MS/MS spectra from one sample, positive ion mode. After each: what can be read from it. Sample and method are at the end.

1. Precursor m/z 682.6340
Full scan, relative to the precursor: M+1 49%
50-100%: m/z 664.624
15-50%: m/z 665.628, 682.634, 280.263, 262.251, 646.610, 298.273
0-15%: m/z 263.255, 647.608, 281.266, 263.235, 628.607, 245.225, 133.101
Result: Likely formula C42H83NO5 ([M+H]+, ion C42H84NO5+). Eluted at 344 s. CE 20.
Annotated peaks: 133.101 = C10H13+; 245.225 = C18H29+; 262.251 = C18H32N+; 263.235 = C18H31O+; 280.263 = C18H34NO+; 298.273 = C18H36NO2+; 628.607 = C42H78NO2+ loss of 3 H2O; 646.610 = C42H80NO3+ loss of 2 H2O; 664.624 = C42H82NO4+ loss of H2O; 682.634 = precursor

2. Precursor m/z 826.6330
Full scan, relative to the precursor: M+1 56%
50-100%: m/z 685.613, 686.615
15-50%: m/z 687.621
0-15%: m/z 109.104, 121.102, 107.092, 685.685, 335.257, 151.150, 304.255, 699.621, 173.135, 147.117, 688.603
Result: Lipid: PE 42:3 (C47H88NO8P, [M+H]+). Eluted at 344 s. CE 20.
Annotated peaks: 685.613 = C45H81O4+

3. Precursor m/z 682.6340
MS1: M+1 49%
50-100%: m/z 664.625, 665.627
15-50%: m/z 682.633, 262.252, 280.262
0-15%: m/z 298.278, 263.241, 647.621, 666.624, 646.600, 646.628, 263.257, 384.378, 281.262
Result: Likely formula C42H83NO5 ([M+H]+, ion C42H84NO5+). Eluted at 344 s. CE 20.
Annotated peaks: 262.252 = C18H32N+; 280.262 = C18H34NO+; 664.625 = C42H82NO4+ loss of H2O; 682.633 = precursor

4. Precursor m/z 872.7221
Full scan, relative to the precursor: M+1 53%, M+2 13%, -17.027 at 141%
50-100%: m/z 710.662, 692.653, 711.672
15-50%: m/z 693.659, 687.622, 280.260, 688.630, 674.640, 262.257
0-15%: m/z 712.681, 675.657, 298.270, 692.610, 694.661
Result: Likely formula C50H97NO10 ([M+H]+, ion C50H98NO10+). Eluted at 345 s. CE 20.
Annotated peaks: 674.640 = C44H84NO3+; 692.653 = C44H86NO4+; 693.659 = C48H85O2+; 710.662 = C44H88NO5+; 712.681 = C44H90NO5+

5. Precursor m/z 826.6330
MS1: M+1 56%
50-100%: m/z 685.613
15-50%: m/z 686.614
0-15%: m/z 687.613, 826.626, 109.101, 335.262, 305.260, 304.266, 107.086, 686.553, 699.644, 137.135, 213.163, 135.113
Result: [M+H]+ of PE 42:3, C47H88NO8P (rule-based lipid annotation). Sum composition; the individual chains are not resolved. Eluted at 345 s. CE 20.
Annotated peaks: 109.101 = C8H13+; 685.613 = C45H81O4+; 826.626 = precursor

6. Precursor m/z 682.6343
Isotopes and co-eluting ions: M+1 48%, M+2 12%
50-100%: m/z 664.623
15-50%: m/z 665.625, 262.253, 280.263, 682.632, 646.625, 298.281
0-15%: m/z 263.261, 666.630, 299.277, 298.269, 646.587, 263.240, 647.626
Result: Likely formula C42H83NO5 ([M+H]+, ion C42H84NO5+). Class: Sphingolipids. Eluted at 345 s. CE 20.
Annotated peaks: 262.253 = C18H32N+; 280.263 = C18H34NO+; 664.623 = C42H82NO4+ loss of H2O; 682.632 = precursor

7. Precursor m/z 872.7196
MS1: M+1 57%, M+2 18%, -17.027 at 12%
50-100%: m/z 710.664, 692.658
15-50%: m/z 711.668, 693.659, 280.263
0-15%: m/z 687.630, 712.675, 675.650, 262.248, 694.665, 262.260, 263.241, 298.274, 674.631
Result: Likely formula C50H97NO10 ([M+H]+, ion C50H98NO10+). Eluted at 345 s. CE 20.
Annotated peaks: 280.263 = C18H34NO+; 298.274 = C18H36NO2+; 674.631 = C40H84NO6+; 675.650 = C48H83O+; 692.658 = C44H86NO4+; 693.659 = C48H85O2+; 710.664 = C44H88NO5+

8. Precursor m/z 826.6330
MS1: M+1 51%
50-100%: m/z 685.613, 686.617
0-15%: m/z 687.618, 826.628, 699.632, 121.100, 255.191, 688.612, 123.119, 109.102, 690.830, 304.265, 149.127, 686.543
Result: phosphatidylethanolamine; PE 42:3; C47H88NO8P; [M+H]+. Only the total of carbons and double bonds is known. Eluted at 345 s. CE 20.
Annotated peaks: 685.613 = C45H81O4+; 686.617 = C41H85NO4P+; 826.628 = precursor

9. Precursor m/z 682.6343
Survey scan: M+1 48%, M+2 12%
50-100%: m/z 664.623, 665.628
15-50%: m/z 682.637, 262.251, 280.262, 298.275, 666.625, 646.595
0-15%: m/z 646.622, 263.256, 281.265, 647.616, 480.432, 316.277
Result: Likely formula C42H83NO5 ([M+H]+, ion C42H84NO5+). Eluted at 346 s. CE 20.
Annotated peaks: 262.251 = C18H32N+; 280.262 = C18H34NO+; 298.275 = C18H36NO2+; 664.623 = C42H82NO4+ loss of H2O; 682.637 = precursor

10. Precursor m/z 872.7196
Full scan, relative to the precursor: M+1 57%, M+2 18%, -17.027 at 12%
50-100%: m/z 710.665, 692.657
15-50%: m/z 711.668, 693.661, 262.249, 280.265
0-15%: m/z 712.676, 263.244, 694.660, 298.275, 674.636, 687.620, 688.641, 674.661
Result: Likely formula C50H97NO10 ([M+H]+, ion C50H98NO10+). Eluted at 346 s. CE 20.
Annotated peaks: 280.265 = C18H34NO+; 298.275 = C18H36NO2+; 674.661 = C48H84N+; 687.620 = C41H83O7+; 688.641 = C41H86NO6+; 692.657 = C44H86NO4+; 710.665 = C44H88NO5+; 712.676 = C44H90NO5+

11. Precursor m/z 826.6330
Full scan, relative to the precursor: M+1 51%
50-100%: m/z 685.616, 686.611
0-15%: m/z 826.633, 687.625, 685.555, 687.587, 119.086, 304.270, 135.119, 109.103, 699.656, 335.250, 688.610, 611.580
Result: [M+H]+ of PE 42:3, C47H88NO8P (rule-based lipid annotation). Eluted at 346 s. CE 20.
Annotated peaks: 685.616 = C45H81O4+; 686.611 = C44H80NO4+; 826.633 = precursor

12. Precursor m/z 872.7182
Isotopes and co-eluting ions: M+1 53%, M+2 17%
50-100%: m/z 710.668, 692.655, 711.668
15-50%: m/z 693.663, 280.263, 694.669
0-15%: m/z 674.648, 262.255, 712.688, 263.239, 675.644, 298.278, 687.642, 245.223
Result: Likely formula C50H97NO10 ([M+H]+, ion C50H98NO10+). Class: Sphingolipids. Eluted at 347 s. CE 20.
Annotated peaks: 262.255 = C18H32N+; 263.239 = C18H31O+; 280.263 = C18H34NO+; 674.648 = C44H84NO3+; 675.644 = C48H83O+; 692.655 = C44H86NO4+; 710.668 = C44H88NO5+; 711.668 = C48H87O3+; 712.688 = C44H90NO5+

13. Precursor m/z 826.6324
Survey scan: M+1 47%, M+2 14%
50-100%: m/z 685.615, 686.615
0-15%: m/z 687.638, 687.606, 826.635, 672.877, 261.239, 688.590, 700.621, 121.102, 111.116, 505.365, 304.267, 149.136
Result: Lipid: PE 42:3 (C47H88NO8P, [M+H]+). Only the total of carbons and double bonds is known. Eluted at 347 s. CE 20.
Annotated peaks: 685.615 = C45H81O4+; 826.635 = precursor

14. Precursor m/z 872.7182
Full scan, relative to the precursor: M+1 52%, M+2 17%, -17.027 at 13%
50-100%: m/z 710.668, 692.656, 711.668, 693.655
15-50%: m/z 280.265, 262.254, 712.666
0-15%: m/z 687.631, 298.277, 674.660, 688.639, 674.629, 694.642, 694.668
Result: Likely formula C50H97NO10 ([M+H]+, ion C50H98NO10+). Eluted at 348 s. CE 20.
Annotated peaks: 262.254 = C18H32N+; 280.265 = C18H34NO+; 298.277 = C18H36NO2+; 674.629 = C40H84NO6+; 674.660 = C48H84N+; 688.639 = C41H86NO6+; 692.656 = C44H86NO4+; 693.655 = C48H85O2+; 694.668 = C44H88NO4+; 710.668 = C44H88NO5+; 711.668 = C48H87O3+; 712.666 = C47H86NO3+

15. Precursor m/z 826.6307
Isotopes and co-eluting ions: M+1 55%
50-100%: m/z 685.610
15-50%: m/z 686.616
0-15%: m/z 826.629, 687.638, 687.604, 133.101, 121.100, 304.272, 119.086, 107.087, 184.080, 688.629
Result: PE 42:3, C47H88NO8P, [M+H]+; phosphatidylethanolamine by its class-specific fragments. Eluted at 348 s. CE 20.
Annotated peaks: 685.610 = C45H81O4+; 687.604 = C41H84O5P+; 826.629 = precursor

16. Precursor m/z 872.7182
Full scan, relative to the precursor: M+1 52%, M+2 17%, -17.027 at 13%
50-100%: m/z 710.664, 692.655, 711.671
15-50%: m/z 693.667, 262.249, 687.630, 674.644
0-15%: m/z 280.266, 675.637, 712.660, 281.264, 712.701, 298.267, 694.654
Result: Likely formula C50H97NO10 ([M+H]+, ion C50H98NO10+). Eluted at 349 s. CE 20.
Annotated peaks: 280.266 = C18H34NO+; 674.644 = C44H84NO3+; 675.637 = C48H83O+; 692.655 = C44H86NO4+; 694.654 = C47H84NO2+; 710.664 = C44H88NO5+; 711.671 = C48H87O3+; 712.660 = C47H86NO3+; 712.701 = C48H90NO2+

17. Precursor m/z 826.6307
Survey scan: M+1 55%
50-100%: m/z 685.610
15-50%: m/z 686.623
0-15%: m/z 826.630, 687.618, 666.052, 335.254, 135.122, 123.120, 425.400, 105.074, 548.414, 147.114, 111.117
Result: Level 3: PE 42:3 | C47H88NO8P | [M+H]+. Eluted at 349 s. CE 20.
Annotated peaks: 685.610 = C45H81O4+; 826.630 = precursor

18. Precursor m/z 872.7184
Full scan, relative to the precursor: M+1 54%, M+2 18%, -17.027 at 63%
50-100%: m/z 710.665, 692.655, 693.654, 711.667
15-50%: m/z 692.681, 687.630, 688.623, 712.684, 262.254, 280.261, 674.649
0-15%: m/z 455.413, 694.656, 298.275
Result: Likely formula C50H97NO10 ([M+H]+, ion C50H98NO10+). Eluted at 350 s. CE 20.
Annotated peaks: 262.254 = C18H32N+; 280.261 = C18H34NO+; 298.275 = C18H36NO2+; 674.649 = C44H84NO3+; 692.655 = C44H86NO4+; 693.654 = C48H85O2+; 710.665 = C44H88NO5+; 711.667 = C48H87O3+; 712.684 = C44H90NO5+

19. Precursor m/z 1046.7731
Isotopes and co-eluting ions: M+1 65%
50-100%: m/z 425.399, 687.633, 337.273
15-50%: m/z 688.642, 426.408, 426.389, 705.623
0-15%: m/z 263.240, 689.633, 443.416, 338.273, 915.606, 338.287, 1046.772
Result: The ion is best explained as C57H108NO15+. Eluted at 350 s. CE 20.
Annotated peaks: 263.240 = C18H31O+; 337.273 = C21H37O3+; 338.273 = C20H36NO3+; 338.287 = C24H36N+; 425.399 = C27H53O3+; 426.408 = C30H52N+; 687.633 = C45H83O4+; 688.642 = C41H86NO6+; 689.633 = C41H85O7+; 705.623 = C41H85O8+; 1046.772 = precursor

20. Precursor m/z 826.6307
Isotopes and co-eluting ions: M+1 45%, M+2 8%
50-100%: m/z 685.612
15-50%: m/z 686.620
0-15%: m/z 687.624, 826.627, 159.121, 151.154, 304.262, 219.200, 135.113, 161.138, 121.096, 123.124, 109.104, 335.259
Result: Lipid: PE 42:3 (C47H88NO8P, [M+H]+). Only the total of carbons and double bonds is known. Eluted at 350 s. CE 20.
Annotated peaks: 685.612 = C45H81O4+; 686.620 = C41H85NO4P+; 826.627 = precursor

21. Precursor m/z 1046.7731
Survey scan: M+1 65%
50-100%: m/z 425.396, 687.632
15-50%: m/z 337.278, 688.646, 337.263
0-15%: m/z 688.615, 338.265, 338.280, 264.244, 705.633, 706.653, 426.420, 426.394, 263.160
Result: Level 4: C57H108NO15+. Eluted at 351 s. CE 20.
Annotated peaks: 338.265 = C20H36NO3+; 425.396 = C27H53O3+; 426.394 = C26H52NO3+; 687.632 = C45H83O4+; 688.615 = C40H82NO7+; 688.646 = C41H86NO6+; 705.633 = C45H85O5+

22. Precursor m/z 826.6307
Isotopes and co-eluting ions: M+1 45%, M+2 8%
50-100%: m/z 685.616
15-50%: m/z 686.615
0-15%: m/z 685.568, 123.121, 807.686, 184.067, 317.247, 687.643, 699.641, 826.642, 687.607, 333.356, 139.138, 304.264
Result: Fragments are those of a phosphatidylethanolamine. Mass fits PE 42:3, C47H88NO8P, as [M+H]+. Eluted at 351 s. CE 20.
Annotated peaks: 685.616 = C45H81O4+; 826.642 = precursor

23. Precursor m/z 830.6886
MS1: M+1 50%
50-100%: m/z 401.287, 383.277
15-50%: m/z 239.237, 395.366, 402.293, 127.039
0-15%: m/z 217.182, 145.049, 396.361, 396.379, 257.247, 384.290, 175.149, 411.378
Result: Likely formula C51H88O7 ([M+NH4]+, ion C51H92NO7+). Eluted at 352 s. CE 20.
Ranked candidates for C51H88O7 [M+NH4]+: CCCCCCCCCCCCCCCC(=O)OCC1OC(OC2CCC3(C)C(CC=C4C3CCC3(C)C4CCC3C(C)C=CC(CC)C(C)C)C2)C(O)C(O)C1O, p=30%; none of these, p=70%
Annotated peaks: 127.039 = C6H7O3+; 145.049 = C6H9O4+; 175.149 = C13H19+; 217.182 = C12H25O3+; 239.237 = C16H31O+; 257.247 = C16H33O2+; 384.290 = C25H38NO2+; 395.366 = C29H47+; 396.361 = C28H46N+

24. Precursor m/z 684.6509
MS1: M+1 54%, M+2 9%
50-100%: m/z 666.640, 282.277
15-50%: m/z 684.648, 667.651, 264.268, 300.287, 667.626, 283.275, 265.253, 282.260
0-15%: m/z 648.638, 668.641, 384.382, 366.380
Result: Composition C42H86NO5+; not identified further. Eluted at 352 s. CE 20.
Annotated peaks: 264.268 = C18H34N+; 265.253 = C18H33O+; 282.277 = C18H36NO+; 300.287 = C18H38NO2+; 384.382 = C24H50NO2+; 666.640 = C42H84NO4+ loss of H2O; 667.626 = C42H83O5+ loss of NH3; 684.648 = precursor

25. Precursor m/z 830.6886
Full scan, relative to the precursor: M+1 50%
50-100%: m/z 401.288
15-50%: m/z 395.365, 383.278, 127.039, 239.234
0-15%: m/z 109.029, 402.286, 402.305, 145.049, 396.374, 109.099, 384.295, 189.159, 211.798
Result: Likely formula C51H88O7 ([M+NH4]+, ion C51H92NO7+). Class: Steroids and steroid derivatives. Eluted at 352 s. CE 20.
Ranked candidates for C51H88O7 [M+NH4]+: CCCCCCCCCCCCCCCC(=O)OCC1OC(OC2CCC3(C)C(CC=C4C3CCC3(C)C4CCC3C(C)C=CC(CC)C(C)C)C2)C(O)C(O)C1O, p=30%; none of these, p=70%
Annotated peaks: 109.029 = C6H5O2+; 127.039 = C6H7O3+; 145.049 = C6H9O4+; 383.278 = C22H39O5+; 395.365 = C29H47+; 402.286 = C21H40NO6+; 402.305 = C25H40NO3+

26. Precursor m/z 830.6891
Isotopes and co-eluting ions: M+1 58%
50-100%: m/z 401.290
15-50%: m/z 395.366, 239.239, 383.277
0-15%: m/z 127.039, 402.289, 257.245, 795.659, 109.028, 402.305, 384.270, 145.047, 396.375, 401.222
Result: Likely formula C51H88O7 ([M+NH4]+, ion C51H92NO7+). Eluted at 353 s. CE 20.
Ranked candidates for C51H88O7 [M+NH4]+: CCCCCCCCCCCCCCCC(=O)OCC1OC(OC2CCC3(C)C(CC=C4C3CCC3(C)C4CCC3C(C)C=CC(CC)C(C)C)C2)C(O)C(O)C1O, p=30%; none of these, p=70%
Annotated peaks: 109.028 = C6H5O2+; 127.039 = C6H7O3+; 239.239 = C16H31O+; 257.245 = C16H33O2+; 395.366 = C29H47+; 401.290 = C22H41O6+; 402.289 = C21H40NO6+; 402.305 = C25H40NO3+

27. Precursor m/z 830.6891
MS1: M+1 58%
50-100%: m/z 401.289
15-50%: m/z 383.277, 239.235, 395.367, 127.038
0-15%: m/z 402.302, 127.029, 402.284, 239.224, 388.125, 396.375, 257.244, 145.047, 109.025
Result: Likely formula C51H88O7 ([M+NH4]+, ion C51H92NO7+). Class: Steroids and steroid derivatives. Eluted at 353 s. CE 20.
Ranked candidates for C51H88O7 [M+NH4]+: CCCCCCCCCCCCCCCC(=O)OCC1OC(OC2CCC3(C)C(CC=C4C3CCC3(C)C4CCC3C(C)C=CC(CC)C(C)C)C2)C(O)C(O)C1O, p=30%; none of these, p=70%
Annotated peaks: 127.038 = C6H7O3+; 239.235 = C16H31O+; 395.367 = C29H47+; 401.289 = C22H41O6+; 402.284 = C21H40NO6+; 402.302 = C25H40NO3+

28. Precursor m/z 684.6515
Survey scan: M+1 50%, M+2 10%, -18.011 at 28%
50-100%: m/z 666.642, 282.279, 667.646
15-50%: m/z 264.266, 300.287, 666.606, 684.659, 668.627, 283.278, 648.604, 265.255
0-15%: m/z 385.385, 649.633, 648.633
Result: Composition C42H86NO5+; not identified further. Class: Sphingolipids. Eluted at 354 s. CE 20.
Annotated peaks: 264.266 = C18H34N+; 265.255 = C18H33O+; 282.279 = C18H36NO+; 300.287 = C18H38NO2+; 648.633 = C42H82NO3+ loss of 2 H2O; 666.642 = C42H84NO4+ loss of H2O

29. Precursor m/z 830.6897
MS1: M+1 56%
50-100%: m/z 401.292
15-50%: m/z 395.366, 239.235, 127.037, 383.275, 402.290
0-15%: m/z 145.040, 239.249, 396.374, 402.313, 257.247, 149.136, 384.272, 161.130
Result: Likely formula C51H88O7 ([M+NH4]+, ion C51H92NO7+). Eluted at 354 s. CE 20.
Ranked candidates for C51H88O7 [M+NH4]+: CCCCCCCCCCCCCCCC(=O)OCC1OC(OC2CCC3(C)C(CC=C4C3CCC3(C)C4CCC3C(C)C=CC(CC)C(C)C)C2)C(O)C(O)C1O, p=30%; none of these, p=70%
Annotated peaks: 239.235 = C16H31O+; 257.247 = C16H33O2+; 383.275 = C29H35+; 395.366 = C29H47+; 401.292 = C22H41O6+

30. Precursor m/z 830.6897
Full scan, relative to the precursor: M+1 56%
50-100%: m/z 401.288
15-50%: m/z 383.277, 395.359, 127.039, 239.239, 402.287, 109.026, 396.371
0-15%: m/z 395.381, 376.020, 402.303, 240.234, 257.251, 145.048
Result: Composition C51H92NO7+; not identified further. Eluted at 355 s. CE 20.
Annotated peaks: 127.039 = C6H7O3+; 145.048 = C6H9O4+; 239.239 = C16H31O+; 240.234 = C15H30NO+; 402.287 = C21H40NO6+; 402.303 = C25H40NO3+

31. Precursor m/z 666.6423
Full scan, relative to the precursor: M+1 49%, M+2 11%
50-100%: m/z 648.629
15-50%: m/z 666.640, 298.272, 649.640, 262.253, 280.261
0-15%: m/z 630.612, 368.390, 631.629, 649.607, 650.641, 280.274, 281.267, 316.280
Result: Composition C42H84NO4+; not identified further. Eluted at 355 s. CE 20.
Annotated peaks: 262.253 = C18H32N+; 280.261 = C18H34NO+; 298.272 = C18H36NO2+; 368.390 = C24H50NO+; 630.612 = C42H80NO2+ loss of 2 H2O; 648.629 = C42H82NO3+ loss of H2O; 649.607 = C42H81O4+ loss of NH3; 666.640 = precursor

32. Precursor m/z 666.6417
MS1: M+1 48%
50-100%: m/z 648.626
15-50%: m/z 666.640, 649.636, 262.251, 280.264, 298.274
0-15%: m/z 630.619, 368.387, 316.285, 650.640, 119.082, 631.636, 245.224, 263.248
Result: Composition C42H84NO4+; not identified further. Class: Sphingolipids. Eluted at 355 s. CE 20.
Annotated peaks: 245.224 = C18H29+; 262.251 = C18H32N+; 280.264 = C18H34NO+; 298.274 = C18H36NO2+; 316.285 = C18H38NO3+; 368.387 = C24H50NO+; 630.619 = C42H80NO2+ loss of 2 H2O; 648.626 = C42H82NO3+ loss of H2O; 666.640 = precursor

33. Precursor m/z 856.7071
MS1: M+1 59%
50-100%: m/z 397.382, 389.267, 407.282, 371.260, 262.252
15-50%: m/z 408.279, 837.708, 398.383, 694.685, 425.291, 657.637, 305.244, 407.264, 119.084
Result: Composition C53H94NO7+; not identified further. Class: Steroids and steroid derivatives. Eluted at 356 s. CE 20.
Annotated peaks: 119.084 = C9H11+; 262.252 = C18H32N+; 371.260 = C24H35O3+; 389.267 = C24H37O4+; 397.382 = C29H49+; 408.279 = C23H38NO5+; 425.291 = C24H41O6+; 694.685 = C48H88NO+

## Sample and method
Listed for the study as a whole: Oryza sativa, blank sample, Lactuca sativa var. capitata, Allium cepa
Mass spectrometer: Waters Xevo G2 Q-Tof
Run details: organism: Cucumis sativus; tissue: fruit storage parenchyma(fruit flesh)
Dataset: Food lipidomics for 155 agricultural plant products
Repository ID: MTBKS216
